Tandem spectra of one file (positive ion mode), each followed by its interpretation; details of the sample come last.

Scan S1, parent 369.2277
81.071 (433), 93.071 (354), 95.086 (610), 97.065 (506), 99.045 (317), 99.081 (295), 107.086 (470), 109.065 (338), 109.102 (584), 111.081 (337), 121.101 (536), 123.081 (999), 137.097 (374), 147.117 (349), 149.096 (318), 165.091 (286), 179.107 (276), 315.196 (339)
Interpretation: Composition C20H33O6+; not identified further. RT 845 s.
Fragment ions: 81.071 C6H9+; 93.071 C7H9+; 95.086 C7H11+; 97.065 C6H9O+; 99.045 C5H7O2+; 99.081 C6H11O+; 107.086 C8H11+; 109.065 C7H9O+; 109.102 C8H13+; 111.081 C7H11O+; 121.101 C9H13+; 123.081 C8H11O+; 137.097 C9H13O+; 147.117 C11H15+; 149.096 C10H13O+; 165.091 C10H13O2+; 179.107 C11H15O2+ (C9H18O4 lost); 315.196 C20H27O3+ (3 H2O lost)

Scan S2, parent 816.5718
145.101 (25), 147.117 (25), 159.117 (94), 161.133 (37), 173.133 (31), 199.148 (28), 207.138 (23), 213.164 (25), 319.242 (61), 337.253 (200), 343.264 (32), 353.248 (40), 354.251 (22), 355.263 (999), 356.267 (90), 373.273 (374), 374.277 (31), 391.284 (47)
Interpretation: Unassigned. RT 808 s.

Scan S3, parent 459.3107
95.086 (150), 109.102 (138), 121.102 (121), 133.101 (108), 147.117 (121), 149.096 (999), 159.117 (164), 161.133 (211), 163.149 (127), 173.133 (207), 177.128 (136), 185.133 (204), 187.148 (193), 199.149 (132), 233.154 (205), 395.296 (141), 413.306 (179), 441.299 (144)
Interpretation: Composition C28H43O5+; not identified further. RT 797 s.
Fragment ions: 95.086 C7H11+; 109.102 C8H13+; 121.102 C9H13+; 133.101 C10H13+; 147.117 C11H15+; 149.096 C10H13O+; 159.117 C12H15+; 161.133 C12H17+; 163.149 C12H19+; 173.133 C13H17+; 177.128 C12H17O+; 185.133 C14H17+; 187.148 C14H19+; 199.149 C15H19+; 233.154 C15H21O2+; 395.296 C27H39O2+ (CH2O2 + H2O lost); 413.306 C27H41O3+ (CH2O2 lost); 441.299 C28H41O4+ (H2O lost)

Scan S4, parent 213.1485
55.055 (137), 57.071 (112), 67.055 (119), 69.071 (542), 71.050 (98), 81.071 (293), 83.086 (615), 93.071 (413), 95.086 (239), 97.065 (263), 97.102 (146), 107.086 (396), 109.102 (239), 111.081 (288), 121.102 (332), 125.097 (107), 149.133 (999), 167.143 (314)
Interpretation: Dodecanedioic acid, C12H22O4, [M+H-H2O]+, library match (level 2). SMILES O=C(O)CCCCCCCCCCC(=O)O Shorthand FA 12:1;O2. Chain isomers are possible. RT 793 s.
Fragment ions: 55.055 C4H7+ (C8H14O3 lost); 57.071 C4H9+ (C8H12O3 lost); 67.055 C5H7+ (C7H14O3 lost); 69.071 C5H9+ (C7H12O3 lost); 71.050 C4H7O+ (C8H14O2 lost); 81.071 C6H9+ (C6H12O3 lost); 83.086 C6H11+ (C6H10O3 lost); 93.071 C7H9+ (C5H12O3 lost); 95.086 C7H11+ (C5H10O3 lost); 97.065 C6H9O+ (C6H12O2 lost); 97.102 C7H13+ (C5H8O3 lost); 107.086 C8H11+ (C4H10O3 lost); 109.102 C8H13+ (C4H8O3 lost); 111.081 C7H11O+ (C5H10O2 lost); 121.102 C9H13+ (C3H8O3 lost); 125.097 C8H13O+ (C4H8O2 lost); 149.133 C11H17+ (CH2O2 + H2O lost); 167.143 C11H19O+ (CH2O2 lost)

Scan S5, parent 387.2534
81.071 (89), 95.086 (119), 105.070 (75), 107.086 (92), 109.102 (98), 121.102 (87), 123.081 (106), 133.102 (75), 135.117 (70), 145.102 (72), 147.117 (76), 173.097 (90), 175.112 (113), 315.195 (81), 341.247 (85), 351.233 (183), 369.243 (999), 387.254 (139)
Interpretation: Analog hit: Muricholic acid | CC(CCC(=O)O)C1CCC2C3C(O)C(O)C4CC(O)CCC4(C)C3CCC12C | [M+H-2H2O]+ | delta +13.9793 | +O -H2. 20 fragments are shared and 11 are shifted. That gives C24H35O4+. Treat the relationship as a lead only. RT 825 s.
Fragment ions: 81.071 C6H9+; 95.086 C7H11+; 105.070 C8H9+; 107.086 C8H11+; 109.102 C8H13+; 121.102 C9H13+; 123.081 C8H11O+; 133.102 C10H13+; 135.117 C10H15+; 145.102 C11H13+; 147.117 C11H15+; 173.097 C12H13O+; 175.112 C12H15O+; 351.233 C24H31O2+ (2 H2O lost); 369.243 C24H33O3+ (H2O lost); 387.254 C24H35O4+ (precursor)

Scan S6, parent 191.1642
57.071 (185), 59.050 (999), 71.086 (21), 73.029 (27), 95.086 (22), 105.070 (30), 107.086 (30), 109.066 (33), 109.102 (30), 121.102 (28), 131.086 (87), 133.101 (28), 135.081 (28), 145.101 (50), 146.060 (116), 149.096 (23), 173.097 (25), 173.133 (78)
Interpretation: Ion C10H23O3+, likely [M+H]+ of C10H22O3; structure open. Likely class: Organooxygen compounds. RT 790 s.
Chance of each structure for C10H22O3 [M+H]+: 1-(1-butoxypropan-2-yloxy)propan-2-ol, CCCCOCC(C)OCC(C)O 24%; 2-(2-butoxypropoxy)propan-1-ol, CCCCOC(C)COC(C)CO 5%; 3-(3-butoxypropoxy)propan-1-ol, CCCCOCCCOCCCO (in silico) 3%; none of these 68%
Fragment ions: 57.071 C4H9+ (C6H14O3 lost); 59.050 C3H7O+ (C7H16O2 lost)

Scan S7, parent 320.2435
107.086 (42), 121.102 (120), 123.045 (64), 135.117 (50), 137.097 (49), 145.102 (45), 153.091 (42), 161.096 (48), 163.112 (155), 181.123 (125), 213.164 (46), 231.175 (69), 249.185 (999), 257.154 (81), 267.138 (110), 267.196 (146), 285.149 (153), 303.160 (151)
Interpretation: Ion C16H34NO5+, likely [M+NH4]+ of C16H30O5; structure open. Likely class: Fatty Acyls. RT 779 s.
Fragment ions: 107.086 C8H11+; 121.102 C9H13+ (C7H21NO5 lost); 123.045 C7H7O2+ (C9H27NO3 lost); 135.117 C10H15+ (C6H19NO5 lost); 137.097 C9H13O+ (C7H21NO4 lost); 145.102 C11H13+ (C5H21NO5 lost); 153.091 C9H13O2+ (C7H21NO3 lost); 161.096 C11H13O+ (C5H21NO4 lost); 163.112 C11H15O+ (C5H19NO4 lost); 231.175 C16H23O+ (H11NO4 lost); 249.185 C16H25O2+ (H9NO3 lost); 267.196 C16H27O3+ (2 H2O + NH3 lost)

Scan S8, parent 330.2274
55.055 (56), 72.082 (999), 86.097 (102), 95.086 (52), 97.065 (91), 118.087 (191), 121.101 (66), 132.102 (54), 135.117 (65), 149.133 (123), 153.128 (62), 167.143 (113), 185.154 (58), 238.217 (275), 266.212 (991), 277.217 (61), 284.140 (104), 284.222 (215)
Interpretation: Ion C17H32NO5+, likely [M+H]+ of C17H31NO5; structure open. Likely class: Carboxylic acids and derivatives. RT 799 s.
Chance of each structure for C17H31NO5 [M+H]+: 12-[(1-carboxy-2-methylpropyl)amino]-12-oxododecanoic acid, CC(C)C(NC(=O)CCCCCCCCCCC(=O)O)C(=O)O (in silico) 13%; none of these 87%
Fragment ions: 55.055 C4H7+; 72.082 C4H10N+; 86.097 C5H12N+; 95.086 C7H11+; 97.065 C6H9O+; 118.087 C5H12NO2+; 121.101 C9H13+; 132.102 C6H14NO2+ (C11H18O3 lost); 135.117 C10H15+ (C7H17NO5 lost); 149.133 C11H17+ (C6H15NO5 lost); 153.128 C10H17O+ (C7H15NO4 lost); 167.143 C11H19O+ (C6H13NO4 lost); 185.154 C11H21O2+ (C6H11NO3 lost); 238.217 C15H28NO+ (C2H4O4 lost); 266.212 C16H28NO2+ (CH2O2 + H2O lost); 284.222 C16H30NO3+ (CH2O2 lost)

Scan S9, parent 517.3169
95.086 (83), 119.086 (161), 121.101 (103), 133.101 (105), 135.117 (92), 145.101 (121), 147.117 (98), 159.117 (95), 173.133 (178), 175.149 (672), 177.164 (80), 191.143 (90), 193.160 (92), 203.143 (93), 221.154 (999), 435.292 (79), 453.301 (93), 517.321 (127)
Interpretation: Ion C30H45O7+, likely [M+H]+ of C30H44O7; structure open. RT 754 s.
Fragment ions: 95.086 C7H11+; 119.086 C9H11+; 121.101 C9H13+; 133.101 C10H13+; 135.117 C10H15+; 145.101 C11H13+; 147.117 C11H15+; 159.117 C12H15+; 173.133 C13H17+; 175.149 C13H19+; 177.164 C13H21+; 191.143 C13H19O+; 193.160 C13H21O+; 203.143 C14H19O+; 221.154 C14H21O2+; 435.292 C29H39O3+ (CH6O4 lost); 453.301 C29H41O4+ (CH2O2 + H2O lost); 517.321 C30H45O7+ (precursor)

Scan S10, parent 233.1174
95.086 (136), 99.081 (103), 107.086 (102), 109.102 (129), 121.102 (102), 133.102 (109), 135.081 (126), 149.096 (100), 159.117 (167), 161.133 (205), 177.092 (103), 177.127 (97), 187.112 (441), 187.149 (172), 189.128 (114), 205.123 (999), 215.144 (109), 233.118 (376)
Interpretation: Composition C14H17O3+; not identified further. RT 853 s.
Fragment ions: 95.086 C7H11+ (C7H6O3 lost); 99.081 C6H11O+ (C8H6O2 lost); 107.086 C8H11+ (C6H6O3 lost); 109.102 C8H13+ (C6H4O3 lost); 121.102 C9H13+ (C5H4O3 lost); 133.102 C10H13+ (C4H4O3 lost); 135.081 C9H11O+ (C5H6O2 lost); 149.096 C10H13O+ (C4H4O2 lost); 159.117 C12H15+ (C2H2O3 lost); 161.133 C12H17+ (C2O3 lost); 177.092 C11H13O2+ (C3H4O lost); 177.127 C12H17O+ (C2O2 lost); 187.112 C13H15O+ (CH2O2 lost); 189.128 C13H17O+ (CO2 lost); 205.123 C13H17O2+ (CO lost); 233.118 C14H17O3+ (precursor)

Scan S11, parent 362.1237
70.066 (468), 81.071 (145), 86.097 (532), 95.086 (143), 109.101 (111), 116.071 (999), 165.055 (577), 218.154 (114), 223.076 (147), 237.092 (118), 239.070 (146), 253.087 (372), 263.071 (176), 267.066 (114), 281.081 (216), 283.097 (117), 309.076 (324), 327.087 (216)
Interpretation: Composition C18H20NO7+; not identified further. RT 797 s.
Fragment ions: 81.071 C6H9+; 95.086 C7H11+; 109.101 C8H13+; 165.055 C9H9O3+ (C9H11NO4 lost); 223.076 C15H11O2+ (C3H9NO5 lost); 237.092 C16H13O2+ (C2H7NO5 lost); 239.070 C15H11O3+ (C3H9NO4 lost); 253.087 C16H13O3+ (C2H7NO4 lost); 263.071 C17H11O3+ (CH9NO4 lost); 267.066 C16H11O4+ (C2H9NO3 lost); 281.081 C17H13O4+ (CH7NO3 lost); 283.097 C17H15O4+ (CH5NO3 lost); 309.076 C18H13O5+ (2 H2O + NH3 lost); 327.087 C18H15O6+ (H2O + NH3 lost)

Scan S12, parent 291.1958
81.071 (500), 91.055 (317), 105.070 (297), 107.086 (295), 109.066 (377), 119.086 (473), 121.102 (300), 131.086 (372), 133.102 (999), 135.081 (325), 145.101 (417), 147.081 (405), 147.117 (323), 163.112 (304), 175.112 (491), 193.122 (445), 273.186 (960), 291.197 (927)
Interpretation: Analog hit: FA 18:4;O | [M+H-H2O]+ | delta +15.9949 | +O. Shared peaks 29, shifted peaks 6. That gives C18H27O3+. The link is tentative. RT 838 s.
Fragment ions: 81.071 C6H9+; 91.055 C7H7+; 105.070 C8H9+ (C10H18O3 lost); 107.086 C8H11+ (C10H16O3 lost); 109.066 C7H9O+ (C11H18O2 lost); 119.086 C9H11+ (C9H16O3 lost); 121.102 C9H13+ (C9H14O3 lost); 131.086 C10H11+ (C8H16O3 lost); 133.102 C10H13+ (C8H14O3 lost); 135.081 C9H11O+ (C9H16O2 lost); 145.101 C11H13+ (C7H14O3 lost); 147.081 C10H11O+ (C8H16O2 lost); 147.117 C11H15+ (C7H12O3 lost); 163.112 C11H15O+ (C7H12O2 lost); 175.112 C12H15O+ (C6H12O2 lost); 273.186 C18H25O2+ (H2O lost); 291.197 C18H27O3+ (precursor)

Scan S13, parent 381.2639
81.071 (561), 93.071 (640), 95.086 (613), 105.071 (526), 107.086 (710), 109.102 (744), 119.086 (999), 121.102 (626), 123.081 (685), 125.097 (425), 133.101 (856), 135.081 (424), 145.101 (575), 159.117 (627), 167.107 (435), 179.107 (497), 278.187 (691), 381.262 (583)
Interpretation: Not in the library, but it fragments like Sterebin A (CC(=O)C=CC1C(C)(O)C(O)C(O)C2C(C)(C)CCCC21C) offset by +70.0419 = +C4H6O. 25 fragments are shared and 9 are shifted. So [M+H]+ of C22H36O5. The link is tentative. RT 839 s.
Fragment ions: 81.071 C6H9+; 93.071 C7H9+; 95.086 C7H11+; 105.071 C8H9+; 107.086 C8H11+; 109.102 C8H13+; 119.086 C9H11+; 121.102 C9H13+; 123.081 C8H11O+; 125.097 C8H13O+; 133.101 C10H13+; 135.081 C9H11O+; 145.101 C11H13+; 159.117 C12H15+; 167.107 C10H15O2+; 179.107 C11H15O2+; 381.262 C22H37O5+ (precursor)

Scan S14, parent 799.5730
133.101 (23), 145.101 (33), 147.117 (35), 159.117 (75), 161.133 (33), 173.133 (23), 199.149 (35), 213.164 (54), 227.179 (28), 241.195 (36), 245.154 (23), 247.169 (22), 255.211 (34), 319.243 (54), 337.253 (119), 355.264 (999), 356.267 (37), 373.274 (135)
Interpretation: Composition C48H79O9+; not identified further. This ion alone may not settle the call. RT 812 s.
Fragment ions: 159.117 C12H15+; 213.164 C16H21+; 319.243 C24H31+; 337.253 C24H33O+; 355.264 C24H35O2+; 373.274 C24H37O3+

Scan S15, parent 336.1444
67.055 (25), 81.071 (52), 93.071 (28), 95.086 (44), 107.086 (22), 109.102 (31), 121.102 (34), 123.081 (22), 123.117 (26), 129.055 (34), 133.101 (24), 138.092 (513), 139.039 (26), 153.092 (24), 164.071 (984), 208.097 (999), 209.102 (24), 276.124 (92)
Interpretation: Composition C17H22NO6+; not identified further. RT 766 s.
Fragment ions: 81.071 C6H9+; 95.086 C7H11+; 138.092 C8H12NO+ (C9H10O5 lost); 164.071 C9H10NO2+ (C8H12O4 lost); 208.097 C11H14NO3+ (C6H8O3 lost); 276.124 C15H18NO4+ (C2H4O2 lost)

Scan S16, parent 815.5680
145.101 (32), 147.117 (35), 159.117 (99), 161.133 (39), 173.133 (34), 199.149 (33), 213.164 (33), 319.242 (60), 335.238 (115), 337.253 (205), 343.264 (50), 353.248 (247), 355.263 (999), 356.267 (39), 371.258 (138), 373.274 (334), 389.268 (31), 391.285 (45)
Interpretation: Not annotated. RT 808 s.

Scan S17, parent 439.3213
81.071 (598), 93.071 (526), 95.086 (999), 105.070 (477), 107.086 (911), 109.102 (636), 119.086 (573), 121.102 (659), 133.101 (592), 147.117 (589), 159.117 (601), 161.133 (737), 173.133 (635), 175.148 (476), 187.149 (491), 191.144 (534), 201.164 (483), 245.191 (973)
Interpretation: Composition C29H43O3+; not identified further. RT 805 s.
Fragment ions: 81.071 C6H9+; 93.071 C7H9+; 95.086 C7H11+; 105.070 C8H9+; 107.086 C8H11+; 109.102 C8H13+; 119.086 C9H11+; 121.102 C9H13+; 133.101 C10H13+; 147.117 C11H15+; 159.117 C12H15+; 161.133 C12H17+; 173.133 C13H17+; 175.148 C13H19+; 187.149 C14H19+; 191.144 C13H19O+; 201.164 C15H21+; 245.191 C17H25O+ (C12H18O2 lost)

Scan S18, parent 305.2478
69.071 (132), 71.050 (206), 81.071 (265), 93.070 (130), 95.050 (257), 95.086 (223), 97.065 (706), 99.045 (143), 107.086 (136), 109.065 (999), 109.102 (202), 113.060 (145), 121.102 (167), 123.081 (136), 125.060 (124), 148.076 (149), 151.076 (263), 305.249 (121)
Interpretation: Composition C20H33O2+; not identified further. RT 765 s.
Fragment ions: 69.071 C5H9+; 71.050 C4H7O+; 81.071 C6H9+; 93.070 C7H9+; 95.050 C6H7O+; 95.086 C7H11+; 97.065 C6H9O+; 99.045 C5H7O2+; 107.086 C8H11+ (C12H22O2 lost); 109.065 C7H9O+ (C13H24O lost); 109.102 C8H13+ (C12H20O2 lost); 113.060 C6H9O2+ (C14H24 lost); 121.102 C9H13+ (C11H20O2 lost); 123.081 C8H11O+ (C12H22O lost); 125.060 C7H9O2+ (C13H24 lost); 151.076 C9H11O2+ (C11H22 lost); 305.249 C20H33O2+ (precursor)

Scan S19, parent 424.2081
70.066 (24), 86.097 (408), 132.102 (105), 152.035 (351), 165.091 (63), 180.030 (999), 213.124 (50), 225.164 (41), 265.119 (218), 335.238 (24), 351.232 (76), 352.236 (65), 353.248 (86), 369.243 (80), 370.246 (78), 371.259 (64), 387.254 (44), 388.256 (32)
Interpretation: Ion C20H30N3O7+, likely [M+H]+ of C20H29N3O7; structure open. Likely class: Carboxylic acids and derivatives. RT 765 s.
Fragment ions: 86.097 C5H12N+; 132.102 C6H14NO2+; 152.035 C7H6NO3+; 165.091 C10H13O2+; 180.030 C8H6NO4+; 213.124 C10H17N2O3+; 225.164 C17H21+ (C3H9N3O7 lost); 265.119 C13H17N2O4+ (C7H13NO3 lost)

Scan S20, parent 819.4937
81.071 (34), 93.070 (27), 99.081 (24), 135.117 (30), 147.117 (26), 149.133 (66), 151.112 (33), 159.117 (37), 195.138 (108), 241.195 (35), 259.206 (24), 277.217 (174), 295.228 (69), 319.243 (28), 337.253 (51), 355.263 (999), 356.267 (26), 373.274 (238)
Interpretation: No annotation. RT 771 s.

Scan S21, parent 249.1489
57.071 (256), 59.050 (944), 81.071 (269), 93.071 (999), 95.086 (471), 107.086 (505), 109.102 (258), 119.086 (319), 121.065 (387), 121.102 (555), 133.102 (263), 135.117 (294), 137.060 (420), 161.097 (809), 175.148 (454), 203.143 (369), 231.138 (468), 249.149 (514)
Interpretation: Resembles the [M+H]+ spectrum of 7alpha-Hydroxydehydrocostus lactone (C=C1CCC2(O)C(=C)C(=O)OC2C2C(=C)CCC12, m/z 247.1329); the precursor differs by +H2. 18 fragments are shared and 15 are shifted. Ion C15H21O3+, neutral C15H20O3. The link is tentative. RT 844 s.
Fragment ions: 57.071 C4H9+ (C11H12O3 lost); 81.071 C6H9+ (C9H12O3 lost); 93.071 C7H9+ (C8H12O3 lost); 95.086 C7H11+ (C8H10O3 lost); 107.086 C8H11+ (C7H10O3 lost); 109.102 C8H13+ (C7H8O3 lost); 119.086 C9H11+ (C6H10O3 lost); 121.065 C8H9O+ (C7H12O2 lost); 121.102 C9H13+ (C6H8O3 lost); 133.102 C10H13+ (C5H8O3 lost); 135.117 C10H15+ (C5H6O3 lost); 161.097 C11H13O+ (C4H8O2 lost); 175.148 C13H19+ (C2H2O3 lost); 203.143 C14H19O+ (CH2O2 lost); 231.138 C15H19O2+ (H2O lost); 249.149 C15H21O3+ (precursor)

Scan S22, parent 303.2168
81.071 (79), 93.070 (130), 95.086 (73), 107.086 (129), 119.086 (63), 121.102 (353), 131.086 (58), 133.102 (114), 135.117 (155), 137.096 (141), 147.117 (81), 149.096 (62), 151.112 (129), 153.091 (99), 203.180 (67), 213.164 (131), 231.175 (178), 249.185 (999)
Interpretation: Ion C16H31O5+, likely [M+H]+ of C16H30O5; structure open. Likely class: Fatty Acyls. RT 776 s.
Fragment ions: 81.071 C6H9+; 93.070 C7H9+; 95.086 C7H11+; 107.086 C8H11+ (C8H20O5 lost); 119.086 C9H11+ (C7H20O5 lost); 121.102 C9H13+ (C7H18O5 lost); 131.086 C10H11+ (C6H20O5 lost); 133.102 C10H13+ (C6H18O5 lost); 135.117 C10H15+ (C6H16O5 lost); 137.096 C9H13O+ (C7H18O4 lost); 147.117 C11H15+ (C5H16O5 lost); 149.096 C10H13O+ (C6H18O4 lost); 151.112 C10H15O+ (C6H16O4 lost); 153.091 C9H13O2+ (C7H18O3 lost); 203.180 C15H23+ (CH8O5 lost); 213.164 C16H21+ (H10O5 lost); 231.175 C16H23O+ (H8O4 lost); 249.185 C16H25O2+ (3 H2O lost)

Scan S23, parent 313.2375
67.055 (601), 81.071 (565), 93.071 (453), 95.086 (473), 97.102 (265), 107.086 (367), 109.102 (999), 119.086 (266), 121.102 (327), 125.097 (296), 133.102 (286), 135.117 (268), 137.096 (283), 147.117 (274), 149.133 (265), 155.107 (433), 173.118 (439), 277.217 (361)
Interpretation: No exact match. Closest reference: FA 18:1;O2 ([M+H]+ 315.2530), shifted by -2.0157 (-H2). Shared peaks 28, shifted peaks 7. So [M+H]+ of C18H32O4. Probably two fewer hydrogens (one more ring or double bond); the site is not known. The scaffold is a hypothesis. RT 777 s.
Fragment ions: 67.055 C5H7+; 81.071 C6H9+; 93.071 C7H9+; 95.086 C7H11+; 97.102 C7H13+; 107.086 C8H11+; 109.102 C8H13+; 119.086 C9H11+ (C9H22O4 lost); 121.102 C9H13+ (C9H20O4 lost); 125.097 C8H13O+ (C10H20O3 lost); 133.102 C10H13+ (C8H20O4 lost); 135.117 C10H15+ (C8H18O4 lost); 137.096 C9H13O+ (C9H20O3 lost); 147.117 C11H15+ (C7H18O4 lost); 149.133 C11H17+ (C7H16O4 lost); 277.217 C18H29O2+ (2 H2O lost)

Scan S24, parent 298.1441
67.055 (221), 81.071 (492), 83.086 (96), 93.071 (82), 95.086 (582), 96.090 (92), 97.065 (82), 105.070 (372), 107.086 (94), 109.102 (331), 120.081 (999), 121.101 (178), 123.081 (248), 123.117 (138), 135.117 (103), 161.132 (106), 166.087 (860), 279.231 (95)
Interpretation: Ion C18H20NO3+, likely [M+H]+ of C18H19NO3; structure open. Likely class: Carboxylic acids and derivatives. RT 831 s.
Fragment ions: 67.055 C5H7+; 81.071 C6H9+; 83.086 C6H11+; 93.071 C7H9+; 95.086 C7H11+; 97.065 C6H9O+; 105.070 C8H9+ (C10H11NO3 lost); 107.086 C8H11+ (C10H9NO3 lost); 109.102 C8H13+ (C10H7NO3 lost); 120.081 C8H10N+ (C10H10O3 lost); 121.101 C9H13+ (C9H7NO3 lost); 123.081 C8H11O+ (C10H9NO2 lost); 123.117 C9H15+ (C9H5NO3 lost); 135.117 C10H15+ (C8H5NO3 lost); 161.132 C12H17+ (C6H3NO3 lost); 166.087 C9H12NO2+ (C9H8O lost)

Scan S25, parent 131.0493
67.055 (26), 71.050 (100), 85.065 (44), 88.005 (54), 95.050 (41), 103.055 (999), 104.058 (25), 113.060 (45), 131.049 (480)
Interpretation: Composition C9H7O+; not identified further. RT 755 s.
Chance of each structure for C9H8O2 [M+H-H2O]+: Cinnamic acid, O=C(O)C=Cc1ccccc1 30%; none of these 70%
Fragment ions: 103.055 C8H7+ (CO lost); 131.049 C9H7O+ (precursor)

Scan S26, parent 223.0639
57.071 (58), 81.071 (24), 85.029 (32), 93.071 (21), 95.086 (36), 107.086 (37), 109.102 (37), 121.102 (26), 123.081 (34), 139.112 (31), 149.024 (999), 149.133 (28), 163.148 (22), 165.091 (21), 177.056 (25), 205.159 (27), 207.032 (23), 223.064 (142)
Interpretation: Unassigned. RT 826 s.

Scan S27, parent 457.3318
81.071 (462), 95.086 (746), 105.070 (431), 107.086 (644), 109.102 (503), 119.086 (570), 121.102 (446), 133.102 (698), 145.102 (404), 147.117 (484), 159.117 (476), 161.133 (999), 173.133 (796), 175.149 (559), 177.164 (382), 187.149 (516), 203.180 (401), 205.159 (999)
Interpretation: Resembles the [M+H]+ spectrum of 3-Hydroxy-11-ursen-28,13-olide (CC1CCC23CCC4(C)C5(C)CCC6C(C)(C)C(O)CCC6(C)C5C=CC4(OC2=O)C3C1C, m/z 455.3520); the precursor differs by +O -CH2. (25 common, 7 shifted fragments) Formula C29H44O4, [M+H]+. The scaffold is a hypothesis. RT 804 s.
Fragment ions: 81.071 C6H9+; 95.086 C7H11+; 105.070 C8H9+; 107.086 C8H11+; 109.102 C8H13+; 119.086 C9H11+; 121.102 C9H13+; 133.102 C10H13+; 145.102 C11H13+; 147.117 C11H15+; 159.117 C12H15+; 161.133 C12H17+; 173.133 C13H17+; 175.149 C13H19+; 177.164 C13H21+; 187.149 C14H19+; 203.180 C15H23+; 205.159 C14H21O+

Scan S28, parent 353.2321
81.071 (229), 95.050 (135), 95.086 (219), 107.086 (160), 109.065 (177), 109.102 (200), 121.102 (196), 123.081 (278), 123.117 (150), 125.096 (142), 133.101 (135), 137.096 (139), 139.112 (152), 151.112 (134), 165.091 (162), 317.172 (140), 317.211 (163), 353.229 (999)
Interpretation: Not annotated. RT 766 s.

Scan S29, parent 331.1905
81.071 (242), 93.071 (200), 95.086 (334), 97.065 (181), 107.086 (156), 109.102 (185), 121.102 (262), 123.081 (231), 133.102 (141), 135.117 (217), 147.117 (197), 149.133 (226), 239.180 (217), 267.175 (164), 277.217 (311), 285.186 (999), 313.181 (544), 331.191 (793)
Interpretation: Composition C20H27O4+; not identified further. RT 777 s.
Fragment ions: 81.071 C6H9+; 93.071 C7H9+; 95.086 C7H11+; 97.065 C6H9O+; 107.086 C8H11+; 109.102 C8H13+; 121.102 C9H13+; 123.081 C8H11O+; 133.102 C10H13+ (C10H14O4 lost); 135.117 C10H15+ (C10H12O4 lost); 147.117 C11H15+ (C9H12O4 lost); 149.133 C11H17+ (C9H10O4 lost); 239.180 C18H23+ (C2H4O4 lost); 267.175 C19H23O+ (CH2O2 + H2O lost); 285.186 C19H25O2+ (CH2O2 lost); 313.181 C20H25O3+ (H2O lost); 331.191 C20H27O4+ (precursor)

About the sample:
Source: Mus musculus
Mass spectrometer: Q-Exactive
Preparation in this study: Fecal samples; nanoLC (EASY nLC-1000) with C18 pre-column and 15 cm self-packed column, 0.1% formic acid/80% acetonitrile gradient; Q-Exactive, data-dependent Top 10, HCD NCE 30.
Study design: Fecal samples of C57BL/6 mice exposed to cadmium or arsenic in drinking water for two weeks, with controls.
Method: nanoLC Q-Exactive positive DDA
Strain: C57BL/6
Medium: drinking water
Material: feces
Time: 2 weeks exposure
Data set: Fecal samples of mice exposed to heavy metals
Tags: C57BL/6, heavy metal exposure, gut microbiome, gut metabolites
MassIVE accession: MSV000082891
